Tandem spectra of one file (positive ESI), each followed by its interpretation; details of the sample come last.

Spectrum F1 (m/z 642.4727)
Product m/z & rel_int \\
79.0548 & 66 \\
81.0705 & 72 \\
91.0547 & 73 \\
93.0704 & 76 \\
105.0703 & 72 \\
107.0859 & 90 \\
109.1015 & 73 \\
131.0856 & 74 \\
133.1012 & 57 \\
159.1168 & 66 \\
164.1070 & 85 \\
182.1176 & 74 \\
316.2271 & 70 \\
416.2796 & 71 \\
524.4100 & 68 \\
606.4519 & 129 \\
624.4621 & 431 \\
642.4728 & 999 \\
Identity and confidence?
Composition C39H64NO6+; not identified further. (p = 0.97). Eluted at 10.1 min.
Peaks: 79.0548 C6H7+ | 81.0705 C6H9+ | 91.0547 C7H7+ | 93.0704 C7H9+ | 105.0703 C8H9+ | 107.0859 C8H11+ | 109.1015 C8H13+ | 131.0856 C10H11+ | 159.1168 C12H15+ | 164.1070 C10H14NO+ | 182.1176 C10H16NO2+ | 316.2271 C20H30NO2+ | 416.2796 C25H38NO4+ | 524.4100 C34H54NO3+ | 606.4519 C39H60NO4+ (2 H2O lost) | 624.4621 C39H62NO5+ (H2O lost) | 642.4728 C39H64NO6+ precursor

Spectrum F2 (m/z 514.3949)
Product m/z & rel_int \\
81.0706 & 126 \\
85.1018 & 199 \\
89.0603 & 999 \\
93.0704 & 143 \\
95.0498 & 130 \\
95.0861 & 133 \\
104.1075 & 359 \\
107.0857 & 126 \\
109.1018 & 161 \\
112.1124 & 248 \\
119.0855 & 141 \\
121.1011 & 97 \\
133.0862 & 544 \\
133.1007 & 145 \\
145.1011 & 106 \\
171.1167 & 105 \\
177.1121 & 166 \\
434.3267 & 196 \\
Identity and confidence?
Composition C25H56NO9+; not identified further. Class: Organooxygen compounds. (p = 1.00). Eluted at 10.0 min.
Peaks: 81.0706 C6H9+ | 85.1018 C6H13+ | 89.0603 C4H9O2+ | 93.0704 C7H9+ | 95.0498 C6H7O+ | 95.0861 C7H11+ | 107.0857 C8H11+ | 109.1018 C8H13+ | 119.0855 C9H11+ | 171.1167 C13H15+ | 177.1121 C8H17O4+

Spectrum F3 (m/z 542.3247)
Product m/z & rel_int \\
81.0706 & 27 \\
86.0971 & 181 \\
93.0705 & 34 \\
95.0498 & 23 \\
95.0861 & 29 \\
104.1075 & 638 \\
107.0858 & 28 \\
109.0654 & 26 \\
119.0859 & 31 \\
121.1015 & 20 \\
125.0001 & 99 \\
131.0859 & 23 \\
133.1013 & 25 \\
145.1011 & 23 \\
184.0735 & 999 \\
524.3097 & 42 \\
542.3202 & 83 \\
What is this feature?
lysophosphatidylcholine; LPC 20:5; C28H48NO7P; [M+H]+. The chain is known only by its carbons and double bonds. Eluted at 9.8 min.
Peaks: 86.0971 C5H12N+ | 104.1075 C5H14NO+ | 125.0001 C2H6O4P+ | 184.0735 C5H15NO4P+ | 542.3202 C28H49NO7P+ precursor

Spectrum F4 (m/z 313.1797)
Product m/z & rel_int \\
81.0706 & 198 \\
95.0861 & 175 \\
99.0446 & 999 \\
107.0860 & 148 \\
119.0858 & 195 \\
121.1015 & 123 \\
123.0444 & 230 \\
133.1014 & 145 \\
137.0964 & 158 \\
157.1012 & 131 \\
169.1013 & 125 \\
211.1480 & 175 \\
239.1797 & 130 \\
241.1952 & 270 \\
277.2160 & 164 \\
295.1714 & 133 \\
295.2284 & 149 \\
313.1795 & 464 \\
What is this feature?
Composition C20H25O3+; not identified further. (p = 1.00). Eluted at 9.9 min.
Peaks: 81.0706 C6H9+ | 95.0861 C7H11+ | 99.0446 C5H7O2+ | 107.0860 C8H11+ | 119.0858 C9H11+ | 123.0444 C7H7O2+ | 137.0964 C9H13O+ | 169.1013 C13H13+ | 211.1480 C16H19+ | 239.1797 C18H23+ (C2H2O3 lost) | 241.1952 C18H25+ (C2O3 lost) | 313.1795 C20H25O3+ precursor

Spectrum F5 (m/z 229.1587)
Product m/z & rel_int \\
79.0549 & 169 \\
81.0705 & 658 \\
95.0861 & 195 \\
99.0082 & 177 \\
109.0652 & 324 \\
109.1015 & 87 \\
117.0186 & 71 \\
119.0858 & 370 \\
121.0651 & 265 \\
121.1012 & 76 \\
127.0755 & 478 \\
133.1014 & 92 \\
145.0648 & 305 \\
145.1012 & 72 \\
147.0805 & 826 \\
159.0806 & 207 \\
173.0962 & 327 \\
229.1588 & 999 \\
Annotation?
Composition C16H21O+; not identified further. (p = 0.99). Eluted at 10.1 min.
Peaks: 79.0549 C6H7+ | 81.0705 C6H9+ | 95.0861 C7H11+ | 109.0652 C7H9O+ | 109.1015 C8H13+ | 119.0858 C9H11+ | 121.0651 C8H9O+ | 145.0648 C10H9O+ (C6H12 lost) | 147.0805 C10H11O+ (C6H10 lost) | 159.0806 C11H11O+ (C5H10 lost) | 173.0962 C12H13O+ (C4H8 lost) | 229.1588 C16H21O+ precursor

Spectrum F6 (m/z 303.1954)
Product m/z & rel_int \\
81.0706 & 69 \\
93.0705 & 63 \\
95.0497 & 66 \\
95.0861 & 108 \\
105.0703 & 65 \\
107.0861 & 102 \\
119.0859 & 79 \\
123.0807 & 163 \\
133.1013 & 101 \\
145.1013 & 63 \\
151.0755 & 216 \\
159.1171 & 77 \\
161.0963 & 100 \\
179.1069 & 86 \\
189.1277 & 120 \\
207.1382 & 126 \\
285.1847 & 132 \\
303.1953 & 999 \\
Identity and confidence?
Composition C19H27O3+; not identified further. (p = 1.00). Eluted at 9.9 min.
Peaks: 81.0706 C6H9+ | 93.0705 C7H9+ | 95.0497 C6H7O+ | 95.0861 C7H11+ | 105.0703 C8H9+ | 107.0861 C8H11+ | 119.0859 C9H11+ | 123.0807 C8H11O+ | 151.0755 C9H11O2+ | 159.1171 C12H15+ | 161.0963 C11H13O+ | 179.1069 C11H15O2+ | 189.1277 C13H17O+ | 207.1382 C13H19O2+ (C6H8O lost) | 285.1847 C19H25O2+ (H2O lost) | 303.1953 C19H27O3+ precursor

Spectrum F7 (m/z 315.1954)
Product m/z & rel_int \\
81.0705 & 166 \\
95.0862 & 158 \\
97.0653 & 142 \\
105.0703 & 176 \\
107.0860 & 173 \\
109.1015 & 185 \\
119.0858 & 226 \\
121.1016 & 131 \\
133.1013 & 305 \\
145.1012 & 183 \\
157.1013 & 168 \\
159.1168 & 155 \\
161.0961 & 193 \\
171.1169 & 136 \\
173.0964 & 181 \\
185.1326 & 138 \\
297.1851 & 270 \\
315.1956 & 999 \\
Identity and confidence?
Composition C20H27O3+; not identified further. (p = 1.00). Eluted at 10.1 min.
Peaks: 81.0705 C6H9+ | 95.0862 C7H11+ | 97.0653 C6H9O+ | 105.0703 C8H9+ | 107.0860 C8H11+ | 109.1015 C8H13+ | 119.0858 C9H11+ | 159.1168 C12H15+ | 161.0961 C11H13O+ | 171.1169 C13H15+ | 173.0964 C12H13O+ | 185.1326 C14H17+ | 297.1851 C20H25O2+ (H2O lost) | 315.1956 C20H27O3+ precursor

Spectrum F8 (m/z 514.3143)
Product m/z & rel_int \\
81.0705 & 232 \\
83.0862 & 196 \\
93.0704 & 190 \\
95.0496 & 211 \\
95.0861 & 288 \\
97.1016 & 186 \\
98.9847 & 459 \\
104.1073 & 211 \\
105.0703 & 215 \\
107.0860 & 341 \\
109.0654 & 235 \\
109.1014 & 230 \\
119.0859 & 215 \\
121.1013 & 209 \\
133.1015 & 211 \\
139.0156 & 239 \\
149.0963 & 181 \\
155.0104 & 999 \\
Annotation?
Likely formula C23H48NO9P ([M+H]+, ion C23H49NO9P+). Class: Glycerophospholipids. (p = 0.94). Eluted at 10.1 min.
Peaks: 81.0705 C6H9+ | 83.0862 C6H11+ | 93.0704 C7H9+ | 95.0496 C6H7O+ | 95.0861 C7H11+ | 97.1016 C7H13+ | 98.9847 H4O4P+ | 104.1073 C5H14NO+ | 105.0703 C8H9+ | 107.0860 C8H11+ | 109.0654 C7H9O+ | 109.1014 C8H13+ | 119.0859 C9H11+ | 139.0156 C3H8O4P+ | 149.0963 C10H13O+ | 155.0104 C3H8O5P+

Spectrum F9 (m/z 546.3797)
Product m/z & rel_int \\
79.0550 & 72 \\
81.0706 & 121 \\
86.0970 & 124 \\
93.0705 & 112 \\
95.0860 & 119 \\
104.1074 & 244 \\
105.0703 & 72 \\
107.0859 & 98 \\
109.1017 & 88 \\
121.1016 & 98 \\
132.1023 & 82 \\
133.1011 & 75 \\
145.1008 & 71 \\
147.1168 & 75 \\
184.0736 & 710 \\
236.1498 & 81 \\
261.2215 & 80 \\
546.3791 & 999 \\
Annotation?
[M+H]+ of LDGTS 22:6, C32H51NO6 (rule-based lipid annotation). Eluted at 10.1 min.
Peaks: 79.0550 C6H7+ | 81.0706 C6H9+ | 93.0705 C7H9+ | 95.0860 C7H11+ | 105.0703 C8H9+ | 107.0859 C8H11+ | 109.1017 C8H13+ | 132.1023 C6H14NO2+ | 147.1168 C11H15+ | 236.1498 C10H22NO5+ | 261.2215 C18H29O+ | 546.3791 C32H52NO6+ precursor

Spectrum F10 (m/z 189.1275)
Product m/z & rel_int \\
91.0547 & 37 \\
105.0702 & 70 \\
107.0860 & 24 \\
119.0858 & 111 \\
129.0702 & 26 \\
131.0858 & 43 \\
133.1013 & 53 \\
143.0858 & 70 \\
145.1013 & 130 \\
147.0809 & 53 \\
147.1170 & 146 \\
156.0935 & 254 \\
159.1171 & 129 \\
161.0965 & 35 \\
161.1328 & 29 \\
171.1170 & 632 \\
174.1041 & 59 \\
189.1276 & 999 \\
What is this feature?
Composition C13H17O+; not identified further. (p = 1.00). Eluted at 9.8 min.
Peaks: 91.0547 C7H7+ (C6H10O lost) | 105.0702 C8H9+ (C5H8O lost) | 119.0858 C9H11+ (C4H6O lost) | 129.0702 C10H9+ (C3H8O lost) | 131.0858 C10H11+ (C3H6O lost) | 143.0858 C11H11+ (C2H6O lost) | 147.0809 C10H11O+ (C3H6 lost) | 147.1170 C11H15+ (C2H2O lost) | 156.0935 C12H12+• | 159.1171 C12H15+ (CH2O lost) | 161.0965 C11H13O+ (C2H4 lost) | 161.1328 C12H17+ (CO lost) | 171.1170 C13H15+ (H2O lost) | 189.1276 C13H17O+ precursor

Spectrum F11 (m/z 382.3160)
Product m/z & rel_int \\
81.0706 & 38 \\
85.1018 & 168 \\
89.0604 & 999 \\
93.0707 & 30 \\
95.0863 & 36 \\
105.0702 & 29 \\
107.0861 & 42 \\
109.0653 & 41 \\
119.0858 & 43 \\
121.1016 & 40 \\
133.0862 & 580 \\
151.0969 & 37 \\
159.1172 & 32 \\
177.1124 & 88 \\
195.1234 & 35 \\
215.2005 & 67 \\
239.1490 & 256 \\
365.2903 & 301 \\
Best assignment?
Likely formula C19H40O6 ([M+NH4]+, ion C19H44NO6+). Class: Organooxygen compounds. (p = 0.97). Eluted at 10.0 min.
Structure candidates for C19H40O6 [M+NH4]+, most likely first: 3,6,9,12,15-Pentaoxatetracosan-1-ol, CCCCCCCCCOCCOCCOCCOCCOCCO (0.30) | CC(C)CCCCCCOCCOCCOCCOCCOCCO (0.05) | CCCCCC(C)CCOCCOCCOCCOCCOCCO (0.03) | something else (0.62)
Peaks: 85.1018 C6H13+ | 89.0604 C4H9O2+ | 107.0861 C8H11+ | 109.0653 C7H9O+ | 119.0858 C9H11+ | 177.1124 C8H17O4+ | 239.1490 C10H23O6+ | 365.2903 C19H41O6+ (NH3 lost)

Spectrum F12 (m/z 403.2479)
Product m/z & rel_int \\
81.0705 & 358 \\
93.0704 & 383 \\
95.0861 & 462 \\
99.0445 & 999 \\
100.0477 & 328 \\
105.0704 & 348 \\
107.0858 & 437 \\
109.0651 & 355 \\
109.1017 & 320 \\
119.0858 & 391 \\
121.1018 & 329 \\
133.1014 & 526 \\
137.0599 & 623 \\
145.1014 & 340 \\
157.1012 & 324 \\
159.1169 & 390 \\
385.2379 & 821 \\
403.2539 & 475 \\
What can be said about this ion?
Likely formula C24H34O5 ([M+H]+, ion C24H35O5+). (p = 0.83). Eluted at 10.0 min.
Structure candidates for C24H34O5 [M+H]+, most likely first: CC1(C2CCC3C4CCC5CC(=O)C(=CO)CC5(C)C4C(=O)CC32C)OCCO1 (0.06) | Aspernidgulene B2, CC=C(C)C(O)C(C)=CC(C)=CC=CC=CC1(C)C(C)C(=O)OC1C(C)C(=O)O (0.06) | something else (0.88)
Peaks: 81.0705 C6H9+ | 93.0704 C7H9+ | 95.0861 C7H11+ | 99.0445 C5H7O2+ | 105.0704 C8H9+ | 107.0858 C8H11+ | 109.0651 C7H9O+ | 109.1017 C8H13+ | 119.0858 C9H11+ | 137.0599 C8H9O2+ | 159.1169 C12H15+ | 385.2379 C24H33O4+ (H2O lost)

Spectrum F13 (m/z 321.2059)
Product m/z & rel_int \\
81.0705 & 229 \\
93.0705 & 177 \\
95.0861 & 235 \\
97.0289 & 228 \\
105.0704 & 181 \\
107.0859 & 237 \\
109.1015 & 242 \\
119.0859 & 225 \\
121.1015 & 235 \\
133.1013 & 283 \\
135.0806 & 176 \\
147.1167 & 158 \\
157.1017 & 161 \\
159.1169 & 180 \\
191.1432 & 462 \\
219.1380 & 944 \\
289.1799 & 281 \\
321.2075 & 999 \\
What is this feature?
Composition C19H29O4+; not identified further. (p = 1.00). Eluted at 10.1 min.
Peaks: 81.0705 C6H9+ | 93.0705 C7H9+ | 95.0861 C7H11+ | 97.0289 C5H5O2+ | 105.0704 C8H9+ | 107.0859 C8H11+ | 109.1015 C8H13+ | 119.0859 C9H11+ | 135.0806 C9H11O+ | 147.1167 C11H15+ | 159.1169 C12H15+ | 191.1432 C13H19O+ | 219.1380 C14H19O2+ | 289.1799 C18H25O3+ (CH4O lost) | 321.2075 C19H29O4+ precursor

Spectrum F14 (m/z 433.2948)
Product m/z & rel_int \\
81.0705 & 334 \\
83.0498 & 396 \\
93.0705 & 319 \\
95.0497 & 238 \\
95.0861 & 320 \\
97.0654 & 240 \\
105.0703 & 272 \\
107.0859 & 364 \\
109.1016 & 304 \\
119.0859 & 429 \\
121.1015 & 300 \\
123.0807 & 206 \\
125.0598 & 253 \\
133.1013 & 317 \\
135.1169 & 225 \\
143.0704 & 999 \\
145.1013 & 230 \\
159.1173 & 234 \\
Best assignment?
Composition C26H41O5+; not identified further. (p = 1.00). Eluted at 10.2 min.
Peaks: 81.0705 C6H9+ | 83.0498 C5H7O+ | 93.0705 C7H9+ | 95.0497 C6H7O+ | 95.0861 C7H11+ | 97.0654 C6H9O+ | 105.0703 C8H9+ | 107.0859 C8H11+ | 109.1016 C8H13+ | 119.0859 C9H11+ | 123.0807 C8H11O+ | 125.0598 C7H9O2+ | 135.1169 C10H15+ | 143.0704 C7H11O3+ | 159.1173 C12H15+

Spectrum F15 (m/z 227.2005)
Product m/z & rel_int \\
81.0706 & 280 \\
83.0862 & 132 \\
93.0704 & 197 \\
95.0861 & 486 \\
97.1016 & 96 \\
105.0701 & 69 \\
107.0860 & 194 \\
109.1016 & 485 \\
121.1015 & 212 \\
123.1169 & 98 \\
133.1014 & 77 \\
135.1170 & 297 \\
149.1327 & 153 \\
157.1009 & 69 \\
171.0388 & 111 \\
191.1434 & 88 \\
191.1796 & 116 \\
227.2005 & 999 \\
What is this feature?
Likely formula C14H26O2 ([M+H]+, ion C14H27O2+). (p = 0.91). Eluted at 10.0 min.
Structure candidates for C14H26O2 [M+H]+, most likely first: 14-hydroxytetradec-9-en-2-one, CC(=O)CCCCCCC=CCCCCO (0.12) | something else (0.88)
Peaks: 81.0706 C6H9+ | 83.0862 C6H11+ | 93.0704 C7H9+ | 95.0861 C7H11+ | 97.1016 C7H13+ | 105.0701 C8H9+ | 107.0860 C8H11+ | 109.1016 C8H13+ | 123.1169 C9H15+ | 149.1327 C11H17+ (C3H10O2 lost) | 191.1796 C14H23+ (2 H2O lost) | 227.2005 C14H27O2+ precursor

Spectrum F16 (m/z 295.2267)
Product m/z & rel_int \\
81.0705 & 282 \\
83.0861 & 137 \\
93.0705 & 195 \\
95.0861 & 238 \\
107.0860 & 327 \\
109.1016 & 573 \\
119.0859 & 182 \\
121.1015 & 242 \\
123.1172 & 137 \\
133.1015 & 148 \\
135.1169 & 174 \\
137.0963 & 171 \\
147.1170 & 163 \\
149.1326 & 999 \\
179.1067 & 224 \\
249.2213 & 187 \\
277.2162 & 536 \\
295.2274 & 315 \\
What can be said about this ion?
Composition C18H31O3+; not identified further. (p = 1.00). Eluted at 10.1 min.
Peaks: 81.0705 C6H9+ | 83.0861 C6H11+ | 93.0705 C7H9+ | 95.0861 C7H11+ | 107.0860 C8H11+ | 109.1016 C8H13+ | 119.0859 C9H11+ | 123.1172 C9H15+ | 135.1169 C10H15+ | 137.0963 C9H13O+ | 147.1170 C11H15+ | 149.1326 C11H17+ | 179.1067 C11H15O2+ | 249.2213 C17H29O+ (CH2O2 lost) | 277.2162 C18H29O2+ (H2O lost) | 295.2274 C18H31O3+ precursor

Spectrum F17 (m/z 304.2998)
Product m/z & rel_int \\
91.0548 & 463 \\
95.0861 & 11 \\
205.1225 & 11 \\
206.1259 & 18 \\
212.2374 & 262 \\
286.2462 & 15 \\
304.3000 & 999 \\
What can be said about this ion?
Composition C21H38N+; not identified further. Class: Benzene and substituted derivatives. (p = 1.00). Eluted at 10.0 min.
Peaks: 91.0548 C7H7+ | 212.2374 C14H30N+ (C7H8 lost) | 304.3000 C21H38N+ precursor

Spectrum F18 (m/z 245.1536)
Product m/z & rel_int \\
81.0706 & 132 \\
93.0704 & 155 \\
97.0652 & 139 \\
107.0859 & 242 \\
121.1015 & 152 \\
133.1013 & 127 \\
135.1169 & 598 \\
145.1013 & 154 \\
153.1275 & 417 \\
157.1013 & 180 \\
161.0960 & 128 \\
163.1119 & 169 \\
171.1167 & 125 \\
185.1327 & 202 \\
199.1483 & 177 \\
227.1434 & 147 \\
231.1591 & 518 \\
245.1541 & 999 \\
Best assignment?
Composition C16H21O2+; not identified further. (p = 0.99). Eluted at 10.1 min.
Peaks: 81.0706 C6H9+ | 93.0704 C7H9+ | 97.0652 C6H9O+ | 107.0859 C8H11+ | 135.1169 C10H15+ | 153.1275 C10H17O+ (C6H4O lost) | 161.0960 C11H13O+ (C5H8O lost) | 163.1119 C11H15O+ (C5H6O lost) | 171.1167 C13H15+ (C3H6O2 lost) | 185.1327 C14H17+ (C2H4O2 lost) | 199.1483 C15H19+ (CH2O2 lost) | 227.1434 C16H19O+ (H2O lost) | 245.1541 C16H21O2+ precursor

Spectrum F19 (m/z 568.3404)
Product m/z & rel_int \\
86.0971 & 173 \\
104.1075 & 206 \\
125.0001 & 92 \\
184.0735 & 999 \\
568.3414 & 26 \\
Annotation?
LPC 22:6, C30H50NO7P, [M+H]+; lysophosphatidylcholine by its class-specific fragments. Eluted at 10.0 min.
Peaks: 86.0971 C5H12N+ | 104.1075 C5H14NO+ | 125.0001 C2H6O4P+ | 184.0735 C5H15NO4P+ | 568.3414 C30H51NO7P+ precursor

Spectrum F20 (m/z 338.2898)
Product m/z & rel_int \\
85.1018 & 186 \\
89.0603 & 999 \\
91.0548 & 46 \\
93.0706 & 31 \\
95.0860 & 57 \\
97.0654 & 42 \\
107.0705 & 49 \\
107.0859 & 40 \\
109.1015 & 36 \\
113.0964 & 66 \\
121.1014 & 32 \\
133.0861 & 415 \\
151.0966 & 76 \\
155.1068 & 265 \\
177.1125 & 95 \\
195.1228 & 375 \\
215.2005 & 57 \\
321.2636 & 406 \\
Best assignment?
Likely formula C17H36O5 ([M+NH4]+, ion C17H40NO5+). Class: Organooxygen compounds. (p = 0.96). Eluted at 10.0 min.
Structure candidates for C17H36O5 [M+NH4]+, most likely first: 2-[2-[2-(2-nonoxyethoxy)ethoxy]ethoxy]ethanol, CCCCCCCCCOCCOCCOCCOCCO (0.34) | 2-[2-[2-[2-(7-methyloctoxy)ethoxy]ethoxy]ethoxy]ethanol, CC(C)CCCCCCOCCOCCOCCOCCO (0.06) | something else (0.60)
Peaks: 85.1018 C6H13+ | 91.0548 C7H7+ | 95.0860 C7H11+ | 97.0654 C6H9O+ | 107.0705 C4H11O3+ | 113.0964 C7H13O+ | 151.0966 C6H15O4+ | 155.1068 C9H15O2+ | 195.1228 C8H19O5+ | 321.2636 C17H37O5+ (NH3 lost)

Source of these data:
Source given for the study: environmental samples
Acquired on: Q Exactive
Study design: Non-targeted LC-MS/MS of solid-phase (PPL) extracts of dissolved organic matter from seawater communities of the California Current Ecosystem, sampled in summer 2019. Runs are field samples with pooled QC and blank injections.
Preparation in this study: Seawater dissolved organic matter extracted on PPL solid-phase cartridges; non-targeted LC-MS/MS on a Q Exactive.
Extract: PPL solid-phase extraction
Material: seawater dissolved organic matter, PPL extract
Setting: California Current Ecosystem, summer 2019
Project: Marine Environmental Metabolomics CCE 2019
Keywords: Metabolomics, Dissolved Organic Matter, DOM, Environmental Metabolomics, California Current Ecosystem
